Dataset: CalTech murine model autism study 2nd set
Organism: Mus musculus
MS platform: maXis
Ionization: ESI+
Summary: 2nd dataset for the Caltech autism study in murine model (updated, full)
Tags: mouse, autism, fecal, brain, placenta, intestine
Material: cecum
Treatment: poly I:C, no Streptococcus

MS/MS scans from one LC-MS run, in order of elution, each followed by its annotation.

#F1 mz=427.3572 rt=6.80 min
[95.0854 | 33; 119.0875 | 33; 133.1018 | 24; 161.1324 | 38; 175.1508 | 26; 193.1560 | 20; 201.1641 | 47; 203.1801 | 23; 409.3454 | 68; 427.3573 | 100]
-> The ion is C29H47O2+.
Peak assignments: 95.0854: C7H11+ | 133.1018: C10H13+ | 161.1324: C12H17+ | 201.1641: C15H21+ | 203.1801: C15H23+ | 409.3454: C29H45O+ (loss of H2O) | 427.3573: C29H47O2+ (precursor)

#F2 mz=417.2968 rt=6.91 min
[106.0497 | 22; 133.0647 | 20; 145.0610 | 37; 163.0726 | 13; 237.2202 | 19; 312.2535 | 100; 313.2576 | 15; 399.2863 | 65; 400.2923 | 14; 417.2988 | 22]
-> Likely formula C21H40N2O6 ([M+H]+, ion C21H41N2O6+). Class: Carboxylic acids and derivatives.
Peak assignments: 106.0497: C3H8NO3+ | 133.0647: C9H9O+ | 145.0610: C5H9N2O3+ | 312.2535: C18H34NO3+ | 399.2863: C21H39N2O5+ (loss of H2O) | 417.2988: C21H41N2O6+ (precursor)
Candidates for C21H40N2O6 [M+H]+, with the chance of each: CCCCCCCCCCCCCC(O)CC(=O)NCC(=O)NC(CO)C(=O)O (in silico): 0.20 | CC(C)CCCCCCCCCCC(O)CC(=O)NCC(=O)NC(CO)C(=O)O (in silico): 0.04 | none of these: 0.76

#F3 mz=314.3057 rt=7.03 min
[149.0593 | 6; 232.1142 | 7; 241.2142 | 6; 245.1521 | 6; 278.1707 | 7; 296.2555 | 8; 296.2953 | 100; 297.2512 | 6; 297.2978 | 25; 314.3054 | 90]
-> Likely formula C19H39NO2 ([M+H]+, ion C19H40NO2+).
Peak assignments: 296.2953: C19H38NO+ (loss of H2O) | 314.3054: C19H40NO2+ (precursor)

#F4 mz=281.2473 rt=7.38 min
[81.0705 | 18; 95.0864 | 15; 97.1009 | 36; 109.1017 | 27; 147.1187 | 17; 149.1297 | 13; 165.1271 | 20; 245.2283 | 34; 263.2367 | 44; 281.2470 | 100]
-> The ion is C18H33O2+. Class: Fatty Acyls.
Peak assignments: 81.0705: C6H9+ | 95.0864: C7H11+ | 97.1009: C7H13+ | 109.1017: C8H13+ | 165.1271: C11H17O+ | 263.2367: C18H31O+ (loss of H2O) | 281.2470: C18H33O2+ (precursor)

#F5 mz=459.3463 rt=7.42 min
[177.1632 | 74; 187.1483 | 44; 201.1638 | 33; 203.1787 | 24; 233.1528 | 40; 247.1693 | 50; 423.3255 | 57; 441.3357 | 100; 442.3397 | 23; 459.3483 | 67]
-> The ion is C29H47O4+. Class: Prenol lipids.
Peak assignments: 177.1632: C13H21+ | 187.1483: C14H19+ | 201.1638: C15H21+ | 203.1787: C15H23+ | 233.1528: C15H21O2+ | 247.1693: C16H23O2+ | 423.3255: C29H43O2+ (loss of 2 H2O) | 441.3357: C29H45O3+ (loss of H2O) | 459.3483: C29H47O4+ (precursor)

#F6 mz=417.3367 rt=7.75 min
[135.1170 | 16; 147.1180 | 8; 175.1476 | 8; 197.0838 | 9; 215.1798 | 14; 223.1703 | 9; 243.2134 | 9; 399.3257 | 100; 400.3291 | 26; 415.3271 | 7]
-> The ion is C27H45O3+. Class: Steroids and steroid derivatives.
Peak assignments: 135.1170: C10H15+ | 175.1476: C13H19+ | 215.1798: C16H23+ | 223.1703: C14H23O2+ | 399.3257: C27H43O2+ (loss of H2O)

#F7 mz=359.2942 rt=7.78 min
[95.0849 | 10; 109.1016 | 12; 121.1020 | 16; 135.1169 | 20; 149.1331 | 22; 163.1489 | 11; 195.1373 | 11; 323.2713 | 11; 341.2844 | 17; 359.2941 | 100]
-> The ion is C24H39O2+. Class: Steroids and steroid derivatives.
Peak assignments: 95.0849: C7H11+ | 109.1016: C8H13+ | 121.1020: C9H13+ | 135.1169: C10H15+ | 149.1331: C11H17+ | 163.1489: C12H19+ | 195.1373: C12H19O2+ | 341.2844: C24H37O+ (loss of H2O) | 359.2941: C24H39O2+ (precursor)

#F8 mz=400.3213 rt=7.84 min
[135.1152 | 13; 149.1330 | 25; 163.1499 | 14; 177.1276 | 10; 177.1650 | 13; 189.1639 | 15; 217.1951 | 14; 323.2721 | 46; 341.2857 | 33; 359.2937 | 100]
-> The ion is C26H42NO2+. Class: Steroids and steroid derivatives.
Peak assignments: 149.1330: C11H17+ | 177.1276: C12H17O+ | 189.1639: C14H21+ | 217.1951: C16H25+ | 359.2937: C24H39O2+ (loss of C2H3N)

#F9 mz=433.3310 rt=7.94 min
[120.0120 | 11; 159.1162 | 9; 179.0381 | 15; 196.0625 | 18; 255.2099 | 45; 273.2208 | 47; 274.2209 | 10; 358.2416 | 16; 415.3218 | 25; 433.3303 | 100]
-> Likely formula C27H44O4 ([M+H]+, ion C27H45O4+).
Peak assignments: 159.1162: C12H15+ | 255.2099: C19H27+ | 273.2208: C19H29O+ | 415.3218: C27H43O3+ (loss of H2O) | 433.3303: C27H45O4+ (precursor)

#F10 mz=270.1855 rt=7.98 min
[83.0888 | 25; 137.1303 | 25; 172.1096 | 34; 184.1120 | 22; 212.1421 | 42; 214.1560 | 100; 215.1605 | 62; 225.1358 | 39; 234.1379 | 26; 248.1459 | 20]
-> Unknown.

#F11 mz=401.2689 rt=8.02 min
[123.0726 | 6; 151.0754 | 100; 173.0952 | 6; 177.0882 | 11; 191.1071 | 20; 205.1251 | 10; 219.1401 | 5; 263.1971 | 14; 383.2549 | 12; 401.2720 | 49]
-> Likely formula C25H36O4 ([M+H]+, ion C25H37O4+). Class: Prenol lipids.
Peak assignments: 151.0754: C9H11O2+ | 173.0952: C12H13O+ | 191.1071: C12H15O2+ | 401.2720: C25H37O4+ (precursor)
Candidates for C25H36O4 [M+H]+, with the chance of each: 11'-carboxy-gamma-tocotrienol, CC(=CCCC1(C)CCc2cc(O)c(C)c(C)c2O1)CCC=C(C)CCC(=O)O: 0.43 | none of these: 0.57

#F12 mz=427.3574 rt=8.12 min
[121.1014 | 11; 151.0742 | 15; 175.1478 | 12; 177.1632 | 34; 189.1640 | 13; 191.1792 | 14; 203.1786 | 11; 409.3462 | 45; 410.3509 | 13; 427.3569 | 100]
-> The ion is C29H47O2+.
Peak assignments: 121.1014: C9H13+ | 175.1478: C13H19+ | 177.1632: C13H21+ | 189.1640: C14H21+ | 191.1792: C14H23+ | 203.1786: C15H23+ | 409.3462: C29H45O+ (loss of H2O)

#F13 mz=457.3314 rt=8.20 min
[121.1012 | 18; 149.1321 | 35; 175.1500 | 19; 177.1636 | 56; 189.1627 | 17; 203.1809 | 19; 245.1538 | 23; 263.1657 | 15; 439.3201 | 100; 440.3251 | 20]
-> The ion is C29H45O4+.
Peak assignments: 121.1012: C9H13+ | 149.1321: C11H17+ | 177.1636: C13H21+ | 245.1538: C16H21O2+ | 439.3201: C29H43O3+ (loss of H2O)
Candidates for C29H44O4 [M+H]+, with the chance of each: CC(C)=CCCC1=C2C(CC3(C)C2CC(O)C2C4(C)CCC(O)C(C)C4CCC23C)OC1=O: 0.10 | CC1C(O)CCC2(C)C1CCC1(C)C2C(=O)C=C2C3CC(C)(C(=O)O)CCC3(C)CCC21C: 0.07 | none of these: 0.83

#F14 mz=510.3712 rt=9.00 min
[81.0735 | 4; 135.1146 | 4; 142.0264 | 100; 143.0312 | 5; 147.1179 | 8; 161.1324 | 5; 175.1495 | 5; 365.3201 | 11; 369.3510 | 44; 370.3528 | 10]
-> Level 3: C29H52NO4P | [M+H]+ | CC(C)CCCC(C)C1CCC2C3CC=C4CC(OP(=O)(O)OCCN)CCC4(C)C3CCC12C or isomer.
Peak assignments: 142.0264: C2H9NO4P+ | 161.1324: C12H17+ | 369.3510: C27H45+

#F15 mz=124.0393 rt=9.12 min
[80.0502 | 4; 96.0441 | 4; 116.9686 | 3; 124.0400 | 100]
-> Likely formula C6H5NO2 ([M+H]+, ion C6H6NO2+).
Peak assignments: 80.0502: C5H6N+ (loss of CO2) | 96.0441: C5H6NO+ (loss of CO) | 124.0400: C6H6NO2+ (precursor)
Candidates for C6H5NO2 [M+H]+, with the chance of each: nicotinic acid, O=C(O)c1cccnc1: 0.48 | Isonicotinic acid, O=C(O)c1ccncc1: 0.21 | Picolinic acid, O=C(O)c1ccccn1: 0.04 | none of these: 0.27

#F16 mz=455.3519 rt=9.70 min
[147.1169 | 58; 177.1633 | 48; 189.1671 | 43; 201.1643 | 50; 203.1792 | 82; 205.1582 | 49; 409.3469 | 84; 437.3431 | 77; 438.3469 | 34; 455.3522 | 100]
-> The ion is C30H47O3+. Class: Prenol lipids.
Peak assignments: 147.1169: C11H15+ | 177.1633: C13H21+ | 201.1643: C15H21+ | 203.1792: C15H23+ | 205.1582: C14H21O+ | 409.3469: C29H45O+ (loss of CH2O2) | 437.3431: C30H45O2+ (loss of H2O) | 455.3522: C30H47O3+ (precursor)
Candidates, with the chance of each: Hederagenin, CC1(C)CCC2(C(=O)O)CCC3(C)C(=CCC4C5(C)CCC(O)C(C)(CO)C5CCC43C)C2C1 as [M+H-H2O]+: 0.30 | Corosolic acid, CC1CCC2(C(=O)O)CCC3(C)C(=CCC4C5(C)CC(O)C(O)C(C)(C)C5CCC43C)C2C1C as [M+H-H2O]+: 0.15 | oleanonic acid, CC1(C)CCC2(C(=O)O)CCC3(C)C(=CCC4C5(C)CCC(=O)C(C)(C)C5CCC43C)C2C1 as [M+H]+: 0.10 | none of these: 0.45

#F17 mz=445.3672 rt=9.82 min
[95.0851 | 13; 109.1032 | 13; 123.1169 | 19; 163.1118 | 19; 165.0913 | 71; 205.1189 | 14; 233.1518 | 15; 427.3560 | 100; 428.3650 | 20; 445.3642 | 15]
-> The ion is C29H49O3+. Class: Prenol lipids.
Peak assignments: 95.0851: C7H11+ | 123.1169: C9H15+ | 163.1118: C11H15O+ | 165.0913: C10H13O2+ | 427.3560: C29H47O2+ (loss of H2O) | 428.3650: C29H48O2+• | 445.3642: C29H49O3+ (precursor)

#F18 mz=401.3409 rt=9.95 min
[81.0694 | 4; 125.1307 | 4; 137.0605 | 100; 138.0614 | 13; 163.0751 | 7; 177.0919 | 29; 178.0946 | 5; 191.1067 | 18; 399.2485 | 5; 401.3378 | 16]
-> The ion is C27H45O2+. Class: Prenol lipids.
Peak assignments: 81.0694: C6H9+ | 137.0605: C8H9O2+ | 163.0751: C10H11O2+ | 177.0919: C11H13O2+ | 191.1067: C12H15O2+ | 401.3378: C27H45O2+ (precursor)
Candidates for C27H44O2 [M+H]+, with the chance of each: CC(=CCCC1(C)CCc2cc(O)cc(C)c2O1)CCCC(C)CCCC(C)C: 0.30 | none of these: 0.70

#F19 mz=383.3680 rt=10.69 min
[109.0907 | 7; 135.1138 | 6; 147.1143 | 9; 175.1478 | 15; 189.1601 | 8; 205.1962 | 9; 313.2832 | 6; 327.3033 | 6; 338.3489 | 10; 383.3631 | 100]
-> Unassigned.

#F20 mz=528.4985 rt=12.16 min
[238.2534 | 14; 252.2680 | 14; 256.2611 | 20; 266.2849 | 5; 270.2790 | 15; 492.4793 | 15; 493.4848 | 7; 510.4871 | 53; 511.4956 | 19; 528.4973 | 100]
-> Likely formula C32H65NO4 ([M+H]+, ion C32H66NO4+). Class: Sphingolipids.
Peak assignments: 238.2534: C16H32N+ | 252.2680: C17H34N+ | 266.2849: C18H36N+ | 270.2790: C17H36NO+ | 492.4793: C32H62NO2+ (loss of 2 H2O) | 510.4871: C32H64NO3+ (loss of H2O) | 528.4973: C32H66NO4+ (precursor)

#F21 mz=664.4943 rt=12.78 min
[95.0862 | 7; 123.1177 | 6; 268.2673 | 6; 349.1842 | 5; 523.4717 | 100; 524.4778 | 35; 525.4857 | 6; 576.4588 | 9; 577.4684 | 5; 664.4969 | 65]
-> The ion is C35H71NO8P+. Class: Glycerophospholipids.
Peak assignments: 95.0862: C7H11+ | 123.1177: C9H15+ | 523.4717: C33H63O4+ | 525.4857: C33H65O4+ | 664.4969: C35H71NO8P+ (precursor)

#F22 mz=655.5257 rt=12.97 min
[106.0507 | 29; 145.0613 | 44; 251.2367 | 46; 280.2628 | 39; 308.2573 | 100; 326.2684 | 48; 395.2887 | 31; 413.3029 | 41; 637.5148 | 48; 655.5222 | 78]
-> Likely formula C37H70N2O7 ([M+H]+, ion C37H71N2O7+). Class: Carboxylic acids and derivatives.
Peak assignments: 106.0507: C3H8NO3+ | 145.0613: C5H9N2O3+ | 251.2367: C17H31O+ | 280.2628: C18H34NO+ | 308.2573: C19H34NO2+ | 326.2684: C19H36NO3+ | 413.3029: C22H41N2O5+ | 637.5148: C37H69N2O6+ (loss of H2O) | 655.5222: C37H71N2O7+ (precursor)
Candidates for C37H70N2O7 [M+H]+, with the chance of each: CC(C)CCCCCCCCCCCC(=O)OC(CCCCCCCCCCCC(C)C)CC(=O)NCC(=O)NC(CO)C(=O)O: 0.45 | NAGlySer 15:0/17:0, CCCCCCCCCCCCCCC(=O)OC(CCCCCCCC)CCCCCCCC(=O)NCC(=O)NC(CO)C(=O)O: 0.07 | none of these: 0.48
